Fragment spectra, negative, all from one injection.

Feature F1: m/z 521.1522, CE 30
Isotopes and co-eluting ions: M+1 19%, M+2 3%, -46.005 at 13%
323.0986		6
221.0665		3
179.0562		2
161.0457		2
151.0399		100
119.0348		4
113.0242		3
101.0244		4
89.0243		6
Ion formula C21H29O15-; adduct and structure open. (p = 1.00). It comes off at 36 s.
Annotated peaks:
  89.0243 = C3H5O3-
  101.0244 = C4H5O3-
  119.0348 = C4H7O4-
  151.0399 = C8H7O3-
  323.0986 = C12H19O10-

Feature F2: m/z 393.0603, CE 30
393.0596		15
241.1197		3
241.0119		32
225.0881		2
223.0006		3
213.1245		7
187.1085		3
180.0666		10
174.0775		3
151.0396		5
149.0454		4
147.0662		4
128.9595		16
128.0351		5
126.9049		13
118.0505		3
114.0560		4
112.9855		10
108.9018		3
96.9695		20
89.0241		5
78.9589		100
Ion C14H18O11P-, likely [M-H]- of C14H19O11P; structure open. (p = 0.94). It comes off at 37 s.
Annotated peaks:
  78.9589 = O3P-
  89.0241 = C3H5O3-
  96.9695 = H2O4P-
  151.0396 = C8H7O3-
  241.0119 = C6H10O8P-
  393.0596 = precursor

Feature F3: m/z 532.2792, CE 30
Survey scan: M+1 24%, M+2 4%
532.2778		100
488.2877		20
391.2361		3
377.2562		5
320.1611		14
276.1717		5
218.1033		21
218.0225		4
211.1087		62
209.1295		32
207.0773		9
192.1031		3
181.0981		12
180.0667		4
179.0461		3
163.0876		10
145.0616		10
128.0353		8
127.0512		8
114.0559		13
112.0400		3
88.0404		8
Ion formula C26H38N5O7-; adduct and structure open. Likely class: Polypeptides. (p = 0.99). It comes off at 38 s.
Annotated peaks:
  88.0404 = C3H6NO2-
  112.0400 = C5H6NO2-
  114.0559 = C5H8NO2-
  127.0512 = C5H7N2O2-
  128.0353 = C5H6NO3-
  145.0616 = C5H9N2O3-
  163.0876 = C9H11N2O-
  179.0461 = C8H7N2O3-
  180.0667 = C9H10NO3-
  181.0981 = C9H13N2O2-
  192.1031 = C11H14NO2-
  207.0773 = C10H11N2O3-
  209.1295 = C11H17N2O2-
  211.1087 = C10H15N2O3-
  276.1717 = C15H22N3O2-
  320.1611 = C16H22N3O4-
  377.2562 = C20H33N4O3-
  391.2361 = C20H31N4O4-
  488.2877 = C25H38N5O5-
  532.2778 = precursor

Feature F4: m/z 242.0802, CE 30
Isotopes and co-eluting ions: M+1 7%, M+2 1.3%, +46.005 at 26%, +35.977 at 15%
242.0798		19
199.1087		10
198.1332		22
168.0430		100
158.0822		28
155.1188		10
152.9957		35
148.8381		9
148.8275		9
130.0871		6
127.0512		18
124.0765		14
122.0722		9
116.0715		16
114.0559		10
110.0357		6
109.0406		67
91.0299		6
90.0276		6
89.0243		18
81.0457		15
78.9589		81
Ion formula C7H17NO6P-; adduct and structure open. (p = 0.98). It comes off at 38 s.
Annotated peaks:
  78.9589 = O3P-
  89.0243 = C3H5O3-
  114.0559 = C5H8NO2-
  116.0715 = C5H10NO2-
  124.0765 = C7H10NO-
  130.0871 = C6H12NO2-
  152.9957 = C3H6O5P-
  158.0822 = C7H12NO3-
  168.0430 = C4H11NO4P-
  242.0798 = precursor

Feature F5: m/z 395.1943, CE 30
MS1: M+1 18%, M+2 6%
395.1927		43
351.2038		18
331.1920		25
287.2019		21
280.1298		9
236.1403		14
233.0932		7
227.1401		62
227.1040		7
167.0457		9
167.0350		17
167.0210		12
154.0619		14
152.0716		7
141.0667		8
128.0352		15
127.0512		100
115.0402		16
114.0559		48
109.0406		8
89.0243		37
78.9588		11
Ion C18H27N4O6-, likely [M-H]- of C18H28N4O6; structure open. (p = 0.98). It comes off at 42 s.
Annotated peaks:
  89.0243 = C3H5O3-
  109.0406 = C5H5N2O-
  114.0559 = C5H8NO2-
  115.0402 = C5H7O3-
  127.0512 = C5H7N2O2-
  128.0352 = C5H6NO3-
  141.0667 = C6H9N2O2-
  152.0716 = C8H10NO2-
  154.0619 = C6H8N3O2-
  167.0210 = C5H3N4O3-
  167.0350 = C8H7O4-
  167.0457 = C7H7N2O3-
  227.1040 = C10H15N2O4-
  227.1401 = C11H19N2O3-
  233.0932 = C12H13N2O3-
  236.1403 = C12H18N3O2-
  280.1298 = C13H18N3O4-
  287.2019 = C17H25N3O-•
  351.2038 = C17H27N4O4-
  395.1927 = precursor

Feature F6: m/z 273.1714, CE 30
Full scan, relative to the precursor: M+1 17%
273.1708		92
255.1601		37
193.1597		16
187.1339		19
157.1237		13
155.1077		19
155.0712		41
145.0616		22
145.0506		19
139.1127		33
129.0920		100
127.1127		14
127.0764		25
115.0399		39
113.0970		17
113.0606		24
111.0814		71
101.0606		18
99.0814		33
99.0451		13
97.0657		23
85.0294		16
Ion formula C14H25O5-; adduct and structure open. Likely class: Fatty Acyls. (p = 1.00). It comes off at 44 s.
Annotated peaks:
  85.0294 = C4H5O2-
  97.0657 = C6H9O-
  99.0451 = C5H7O2-
  99.0814 = C6H11O-
  101.0606 = C5H9O2-
  111.0814 = C7H11O-
  113.0606 = C6H9O2-
  113.0970 = C7H13O-
  115.0399 = C5H7O3-
  127.0764 = C7H11O2-
  127.1127 = C8H15O-
  129.0920 = C7H13O2-
  139.1127 = C9H15O-
  145.0506 = C6H9O4-
  155.0712 = C8H11O3-
  155.1077 = C9H15O2-
  157.1237 = C9H17O2-
  187.1339 = C10H19O3-
  193.1597 = C13H21O-
  255.1601 = C14H23O4-
  273.1708 = precursor

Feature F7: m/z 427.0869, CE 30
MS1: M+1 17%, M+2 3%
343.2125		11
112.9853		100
Ion formula C16H20NaO12-; adduct and structure open. This ion alone may not settle the call. (p = 0.93). It comes off at 44 s.
Annotated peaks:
  112.9853 = C2H2NaO4-

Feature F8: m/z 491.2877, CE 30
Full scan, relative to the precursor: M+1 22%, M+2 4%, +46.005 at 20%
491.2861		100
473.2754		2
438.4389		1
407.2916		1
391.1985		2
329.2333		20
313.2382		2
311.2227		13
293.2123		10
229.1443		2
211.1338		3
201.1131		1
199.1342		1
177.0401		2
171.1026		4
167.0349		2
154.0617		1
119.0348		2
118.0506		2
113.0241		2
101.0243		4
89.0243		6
Ion C24H43O10-, likely [M-H]- of C24H44O10; structure open. Likely class: Fatty Acyls. (p = 0.99). It comes off at 45 s.
Annotated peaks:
  89.0243 = C3H5O3-
  101.0243 = C4H5O3-
  113.0241 = C5H5O3-
  119.0348 = C4H7O4-
  167.0349 = C8H7O4-
  171.1026 = C9H15O3-
  177.0401 = C6H9O6-
  201.1131 = C10H17O4-
  211.1338 = C12H19O3-
  229.1443 = C12H21O4-
  293.2123 = C18H29O3-
  311.2227 = C18H31O4-
  313.2382 = C18H33O4-
  329.2333 = C18H33O5-
  391.1985 = C18H31O9-
  473.2754 = C24H41O9-
  491.2861 = precursor

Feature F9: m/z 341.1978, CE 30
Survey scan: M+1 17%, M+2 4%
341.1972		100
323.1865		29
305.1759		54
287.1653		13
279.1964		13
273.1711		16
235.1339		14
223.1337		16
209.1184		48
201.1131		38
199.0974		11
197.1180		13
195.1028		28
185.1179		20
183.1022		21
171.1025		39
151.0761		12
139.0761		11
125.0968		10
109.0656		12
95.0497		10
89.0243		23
Ion C18H29O6-, likely [M-H]- of C18H30O6; structure open. (p = 0.98). It comes off at 46 s.
Annotated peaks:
  89.0243 = C3H5O3-
  95.0497 = C6H7O-
  109.0656 = C7H9O-
  125.0968 = C8H13O-
  139.0761 = C8H11O2-
  151.0761 = C9H11O2-
  171.1025 = C9H15O3-
  183.1022 = C10H15O3-
  185.1179 = C10H17O3-
  195.1028 = C11H15O3-
  197.1180 = C11H17O3-
  199.0974 = C10H15O4-
  201.1131 = C10H17O4-
  209.1184 = C12H17O3-
  223.1337 = C13H19O3-
  235.1339 = C14H19O3-
  273.1711 = C14H25O5-
  279.1964 = C17H27O3-
  287.1653 = C18H23O3-
  305.1759 = C18H25O4-
  323.1865 = C18H27O5-
  341.1972 = precursor

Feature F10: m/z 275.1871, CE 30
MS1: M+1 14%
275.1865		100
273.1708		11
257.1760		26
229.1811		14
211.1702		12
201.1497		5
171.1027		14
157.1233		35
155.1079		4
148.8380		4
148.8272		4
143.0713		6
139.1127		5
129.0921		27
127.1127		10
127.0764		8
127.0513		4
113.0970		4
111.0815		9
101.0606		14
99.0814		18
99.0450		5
Ion formula C14H27O5-; adduct and structure open. (p = 1.00). It comes off at 46 s.
Annotated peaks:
  99.0450 = C5H7O2-
  99.0814 = C6H11O-
  101.0606 = C5H9O2-
  111.0815 = C7H11O-
  113.0970 = C7H13O-
  127.0764 = C7H11O2-
  127.1127 = C8H15O-
  129.0921 = C7H13O2-
  139.1127 = C9H15O-
  143.0713 = C7H11O3-
  155.1079 = C9H15O2-
  157.1233 = C9H17O2-
  171.1027 = C9H15O3-
  201.1497 = C11H21O3-
  211.1702 = C13H23O2-
  229.1811 = C13H25O3-
  257.1760 = C14H25O4-
  275.1865 = precursor

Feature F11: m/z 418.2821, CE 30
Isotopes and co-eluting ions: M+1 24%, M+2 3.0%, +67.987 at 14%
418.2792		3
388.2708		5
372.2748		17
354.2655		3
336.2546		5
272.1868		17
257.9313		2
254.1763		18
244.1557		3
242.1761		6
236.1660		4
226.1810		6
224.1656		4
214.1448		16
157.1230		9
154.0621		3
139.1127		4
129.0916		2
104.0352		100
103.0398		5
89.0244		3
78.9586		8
Ion formula C21H40NO7-; adduct and structure open. (p = 0.96). It comes off at 47 s.
Annotated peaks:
  103.0398 = C4H7O3-
  104.0352 = C3H6NO3-
  157.1230 = C9H17O2-
  214.1448 = C11H20NO3-
  224.1656 = C13H22NO2-
  226.1810 = C13H24NO2-
  242.1761 = C13H24NO3-
  254.1763 = C14H24NO3-
  272.1868 = C14H26NO4-
  336.2546 = C20H34NO3-
  372.2748 = C20H38NO5-
  388.2708 = C20H38NO6-
  418.2792 = precursor

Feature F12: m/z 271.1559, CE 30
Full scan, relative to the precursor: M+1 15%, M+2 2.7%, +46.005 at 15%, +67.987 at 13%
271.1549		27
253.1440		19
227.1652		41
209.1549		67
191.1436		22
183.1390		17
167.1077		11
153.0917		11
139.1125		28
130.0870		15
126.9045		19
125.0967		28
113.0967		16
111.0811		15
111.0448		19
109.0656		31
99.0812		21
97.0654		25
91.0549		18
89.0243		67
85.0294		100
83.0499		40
Ion C14H23O5-, likely [M-H]- of C14H24O5; structure open. (p = 0.96). It comes off at 47 s.
Annotated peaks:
  83.0499 = C5H7O-
  85.0294 = C4H5O2-
  89.0243 = C3H5O3-
  91.0549 = C7H7-
  97.0654 = C6H9O-
  99.0812 = C6H11O-
  109.0656 = C7H9O-
  111.0448 = C6H7O2-
  111.0811 = C7H11O-
  113.0967 = C7H13O-
  125.0967 = C8H13O-
  139.1125 = C9H15O-
  153.0917 = C9H13O2-
  167.1077 = C10H15O2-
  183.1390 = C11H19O2-
  191.1436 = C13H19O-
  209.1549 = C13H21O2-
  227.1652 = C13H23O3-
  253.1440 = C14H21O4-
  271.1549 = precursor

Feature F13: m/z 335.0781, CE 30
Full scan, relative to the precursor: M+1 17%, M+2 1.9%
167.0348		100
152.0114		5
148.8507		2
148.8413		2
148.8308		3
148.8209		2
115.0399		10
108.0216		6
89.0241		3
Ion formula C16H15O8-; adduct and structure open. Likely class: Benzene and substituted derivatives. (p = 0.98). It comes off at 48 s.
Annotated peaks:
  115.0399 = C5H7O3-
  167.0348 = C8H7O4-

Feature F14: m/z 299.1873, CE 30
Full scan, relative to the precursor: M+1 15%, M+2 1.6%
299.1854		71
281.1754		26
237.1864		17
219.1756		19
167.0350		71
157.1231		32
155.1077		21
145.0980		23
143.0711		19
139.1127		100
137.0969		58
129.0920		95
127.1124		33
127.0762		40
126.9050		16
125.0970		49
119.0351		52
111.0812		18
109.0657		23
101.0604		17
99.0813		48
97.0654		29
Ion C16H27O5-, likely [M-H]- of C16H28O5; structure open. Likely class: Fatty Acyls. (p = 0.98). It comes off at 49 s.
Annotated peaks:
  97.0654 = C6H9O-
  99.0813 = C6H11O-
  101.0604 = C5H9O2-
  109.0657 = C7H9O-
  111.0812 = C7H11O-
  119.0351 = C4H7O4-
  125.0970 = C8H13O-
  127.0762 = C7H11O2-
  127.1124 = C8H15O-
  129.0920 = C7H13O2-
  137.0969 = C9H13O-
  139.1127 = C9H15O-
  143.0711 = C7H11O3-
  155.1077 = C9H15O2-
  157.1231 = C9H17O2-
  219.1756 = C15H23O-
  237.1864 = C15H25O2-
  281.1754 = C16H25O4-
  299.1854 = precursor

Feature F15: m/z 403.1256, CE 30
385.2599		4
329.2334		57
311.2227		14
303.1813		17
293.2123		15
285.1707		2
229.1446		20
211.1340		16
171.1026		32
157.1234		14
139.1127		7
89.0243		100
Ion formula C17H23O11-; adduct and structure open. (p = 0.93). It comes off at 50 s.
Annotated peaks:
  89.0243 = C3H5O3-
  139.1127 = C9H15O-
  157.1234 = C9H17O2-
  171.1026 = C9H15O3-
  211.1340 = C12H19O3-

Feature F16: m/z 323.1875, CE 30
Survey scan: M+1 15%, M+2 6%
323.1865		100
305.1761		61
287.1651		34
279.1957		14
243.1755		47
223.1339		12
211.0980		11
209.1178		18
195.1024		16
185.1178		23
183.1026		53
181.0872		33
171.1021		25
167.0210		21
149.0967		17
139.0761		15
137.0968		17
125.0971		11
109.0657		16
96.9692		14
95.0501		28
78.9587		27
Ion formula C18H27O5-; adduct and structure open. (p = 1.00). It comes off at 51 s.
Annotated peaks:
  95.0501 = C6H7O-
  109.0657 = C7H9O-
  125.0971 = C8H13O-
  137.0968 = C9H13O-
  139.0761 = C8H11O2-
  149.0967 = C10H13O-
  171.1021 = C9H15O3-
  181.0872 = C10H13O3-
  183.1026 = C10H15O3-
  185.1178 = C10H17O3-
  195.1024 = C11H15O3-
  209.1178 = C12H17O3-
  211.0980 = C11H15O4-
  223.1339 = C13H19O3-
  243.1755 = C17H23O-
  279.1957 = C17H27O3-
  287.1651 = C18H23O3-
  305.1761 = C18H25O4-
  323.1865 = precursor

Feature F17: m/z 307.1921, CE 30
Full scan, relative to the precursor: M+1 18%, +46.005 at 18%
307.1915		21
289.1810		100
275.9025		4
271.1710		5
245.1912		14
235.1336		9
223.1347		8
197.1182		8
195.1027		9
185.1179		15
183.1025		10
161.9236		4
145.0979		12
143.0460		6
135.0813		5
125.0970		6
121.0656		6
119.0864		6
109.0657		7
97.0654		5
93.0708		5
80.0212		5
Ion formula C18H27O4-; adduct and structure open. (p = 1.00). It comes off at 51 s.
Annotated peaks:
  93.0708 = C7H9-
  97.0654 = C6H9O-
  109.0657 = C7H9O-
  119.0864 = C9H11-
  121.0656 = C8H9O-
  125.0970 = C8H13O-
  135.0813 = C9H11O-
  183.1025 = C10H15O3-
  185.1179 = C10H17O3-
  195.1027 = C11H15O3-
  197.1182 = C11H17O3-
  223.1347 = C13H19O3-
  235.1336 = C14H19O3-
  245.1912 = C17H25O-
  271.1710 = C18H23O2-
  289.1810 = C18H25O3-
  307.1915 = precursor

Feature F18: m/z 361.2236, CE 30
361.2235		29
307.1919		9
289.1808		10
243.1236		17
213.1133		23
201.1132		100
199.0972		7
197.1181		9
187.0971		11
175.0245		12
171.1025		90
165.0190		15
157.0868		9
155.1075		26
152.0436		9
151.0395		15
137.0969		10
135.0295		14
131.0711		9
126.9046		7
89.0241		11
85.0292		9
Ion formula C18H33O7-; adduct and structure open. Likely class: Fatty Acyls. (p = 0.99). It comes off at 51 s.
Annotated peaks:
  85.0292 = C4H5O2-
  89.0241 = C3H5O3-
  131.0711 = C6H11O3-
  135.0295 = C4H7O5-
  137.0969 = C9H13O-
  151.0395 = C8H7O3-
  155.1075 = C9H15O2-
  157.0868 = C8H13O3-
  165.0190 = C8H5O4-
  171.1025 = C9H15O3-
  175.0245 = C6H7O6-
  187.0971 = C9H15O4-
  197.1181 = C11H17O3-
  199.0972 = C10H15O4-
  201.1132 = C10H17O4-
  213.1133 = C11H17O4-
  243.1236 = C12H19O5-
  289.1808 = C18H25O3-
  307.1919 = C18H27O4-
  361.2235 = precursor

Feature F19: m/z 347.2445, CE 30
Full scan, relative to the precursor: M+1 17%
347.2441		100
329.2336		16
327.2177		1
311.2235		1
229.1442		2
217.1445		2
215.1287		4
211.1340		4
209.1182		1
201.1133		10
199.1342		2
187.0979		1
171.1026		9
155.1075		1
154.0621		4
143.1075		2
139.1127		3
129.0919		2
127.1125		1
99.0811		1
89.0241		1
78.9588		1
Ion C18H35O6-, likely [M-H]- of C18H36O6; structure open. Likely class: Fatty Acyls. (p = 0.97). It comes off at 52 s.
Annotated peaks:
  89.0241 = C3H5O3-
  99.0811 = C6H11O-
  127.1125 = C8H15O-
  129.0919 = C7H13O2-
  139.1127 = C9H15O-
  143.1075 = C8H15O2-
  155.1075 = C9H15O2-
  171.1026 = C9H15O3-
  187.0979 = C9H15O4-
  199.1342 = C11H19O3-
  201.1133 = C10H17O4-
  215.1287 = C11H19O4-
  217.1445 = C11H21O4-
  229.1442 = C12H21O4-
  311.2235 = C18H31O4-
  329.2336 = C18H33O5-
  347.2441 = precursor
Structure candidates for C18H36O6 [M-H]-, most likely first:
  0.50 9,10,12,13-Tetrahydroxyoctadecanoic acid, CCCCCC(O)C(O)CC(O)C(O)CCCCCCCC(=O)O
  0.50 none of these

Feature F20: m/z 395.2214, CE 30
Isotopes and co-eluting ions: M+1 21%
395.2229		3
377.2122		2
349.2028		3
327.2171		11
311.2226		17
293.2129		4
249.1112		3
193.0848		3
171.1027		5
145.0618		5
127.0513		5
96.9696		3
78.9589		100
Ion C18H36O7P-, likely [M-H]- of C18H37O7P; structure open. (p = 0.95). It comes off at 57 s.
Annotated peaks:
  78.9589 = O3P-
  171.1027 = C9H15O3-
  311.2226 = C18H31O4-
  395.2229 = precursor
Structure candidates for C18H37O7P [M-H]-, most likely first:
  0.39 phosphonooxy-(10S)-hydroxyoctadecanoate, CCCCCCCCC(O)C(CCCCCCCC(=O)O)OP(=O)(O)O
  0.06 9-hydroxy-10-phosphonooxyoctadecanoic acid, CCCCCCCCC(OP(=O)(O)O)C(O)CCCCCCCC(=O)O
  0.03 phosphono 12-hydroxyoctadecaneperoxoate, CCCCCCC(O)CCCCCCCCCCC(=O)OOP(=O)(O)O
  0.52 none of these

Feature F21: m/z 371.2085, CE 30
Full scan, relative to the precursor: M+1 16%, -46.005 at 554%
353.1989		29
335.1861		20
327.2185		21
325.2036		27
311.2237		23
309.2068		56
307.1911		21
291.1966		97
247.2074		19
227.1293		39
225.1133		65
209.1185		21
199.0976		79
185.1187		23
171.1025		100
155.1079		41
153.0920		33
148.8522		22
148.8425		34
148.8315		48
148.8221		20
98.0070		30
Ion formula C19H31O7-; adduct and structure open. (p = 1.00). It comes off at 57 s.
Annotated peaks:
  153.0920 = C9H13O2-
  155.1079 = C9H15O2-
  171.1025 = C9H15O3-
  185.1187 = C10H17O3-
  199.0976 = C10H15O4-
  209.1185 = C12H17O3-
  225.1133 = C12H17O4-
  227.1293 = C12H19O4-
  247.2074 = C17H27O-
  291.1966 = C18H27O3-
  307.1911 = C18H27O4-
  309.2068 = C18H29O4-
  325.2036 = C18H29O5-
  327.2185 = C18H31O5-
  335.1861 = C19H27O5-
  353.1989 = C19H29O6-

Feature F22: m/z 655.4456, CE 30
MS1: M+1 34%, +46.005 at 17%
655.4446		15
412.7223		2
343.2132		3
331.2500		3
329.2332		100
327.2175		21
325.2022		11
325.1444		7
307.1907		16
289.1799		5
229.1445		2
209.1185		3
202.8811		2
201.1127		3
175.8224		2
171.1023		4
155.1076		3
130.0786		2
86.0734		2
Ion formula C36H63O10-; adduct and structure open. This ion alone may not settle the call. (p = 0.95). It comes off at 58 s.
Annotated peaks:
  171.1023 = C9H15O3-
  289.1799 = C18H25O3-
  307.1907 = C18H27O4-
  325.1444 = C20H21O4-
  325.2022 = C18H29O5-
  327.2175 = C18H31O5-
  329.2332 = C18H33O5-
  655.4446 = precursor

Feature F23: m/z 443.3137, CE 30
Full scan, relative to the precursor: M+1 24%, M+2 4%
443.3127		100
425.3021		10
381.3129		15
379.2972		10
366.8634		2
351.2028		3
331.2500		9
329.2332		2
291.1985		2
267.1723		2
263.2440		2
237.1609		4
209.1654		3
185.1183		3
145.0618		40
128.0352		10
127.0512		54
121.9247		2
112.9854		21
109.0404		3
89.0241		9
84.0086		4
Ion C23H43N2O6-, likely [M-H]- of C23H44N2O6; structure open. Likely class: Carboxylic acids and derivatives. (p = 0.97). It comes off at 62 s.
Annotated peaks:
  84.0086 = C3H2NO2-
  89.0241 = C3H5O3-
  109.0404 = C5H5N2O-
  127.0512 = C5H7N2O2-
  128.0352 = C5H6NO3-
  145.0618 = C5H9N2O3-
  185.1183 = C10H17O3-
  209.1654 = C12H21N2O-
  237.1609 = C13H21N2O2-
  329.2332 = C18H33O5-
  331.2500 = C18H35O5-
  379.2972 = C22H39N2O3-
  381.3129 = C22H41N2O3-
  425.3021 = C23H41N2O5-
  443.3127 = precursor
Structure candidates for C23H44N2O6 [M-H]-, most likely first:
  0.15 CCCCCCCCC(O)C(O)CCCCCCCC(=O)NC(CCC(N)=O)C(=O)O (in silico)
  0.04 CCCCCCCC(O)C(O)CCCCCCCCC(=O)NC(CCC(N)=O)C(=O)O (in silico)
  0.03 NC(=O)CCC(NC(=O)CCCCCCCCC(O)CCCCCCCCO)C(=O)O (in silico)
  0.78 none of these

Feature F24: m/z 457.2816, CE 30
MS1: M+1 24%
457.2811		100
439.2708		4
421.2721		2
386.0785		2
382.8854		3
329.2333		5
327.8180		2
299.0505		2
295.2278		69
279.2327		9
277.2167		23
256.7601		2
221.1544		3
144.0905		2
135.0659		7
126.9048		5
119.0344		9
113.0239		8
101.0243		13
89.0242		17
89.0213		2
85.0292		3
Ion C24H41O8-, likely [M-H]- of C24H42O8; structure open. (p = 0.95). It comes off at 65 s.
Annotated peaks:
  89.0242 = C3H5O3-
  101.0243 = C4H5O3-
  113.0239 = C5H5O3-
  119.0344 = C4H7O4-
  135.0659 = C5H11O4-
  277.2167 = C18H29O2-
  279.2327 = C18H31O2-
  295.2278 = C18H31O3-
  329.2333 = C18H33O5-
  439.2708 = C24H39O7-
  457.2811 = precursor
Structure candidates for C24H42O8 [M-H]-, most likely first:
  0.19 O=C(O)CCCCCCCC=CCC=CCCCCCOC1OC(CO)C(O)C(O)C1O
  0.04 CC(CCCC=CCC=CCCCCCCCC(=O)O)OC1OC(CO)C(O)C(O)C1O (in silico)
  0.03 CCCCCC(C=CC=CCCCCCCCC(=O)O)OC1OC(CO)C(O)C(O)C1O (in silico)
  0.74 none of these

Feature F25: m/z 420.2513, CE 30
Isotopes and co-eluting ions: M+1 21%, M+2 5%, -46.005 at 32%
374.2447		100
Ion formula C22H34N3O5-; adduct and structure open. (p = 0.98). It comes off at 65 s.
Annotated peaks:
  374.2447 = C21H32N3O3-

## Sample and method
Organism: Helicoverpa armigera
Mass spectrometer: Thermo Fusion Tribrid Orbitrap
Treatment: artificial diet (control)
Time: late response (48 h)
Material: whole larvae
Method: negative mode
Medium: artificial diet
Run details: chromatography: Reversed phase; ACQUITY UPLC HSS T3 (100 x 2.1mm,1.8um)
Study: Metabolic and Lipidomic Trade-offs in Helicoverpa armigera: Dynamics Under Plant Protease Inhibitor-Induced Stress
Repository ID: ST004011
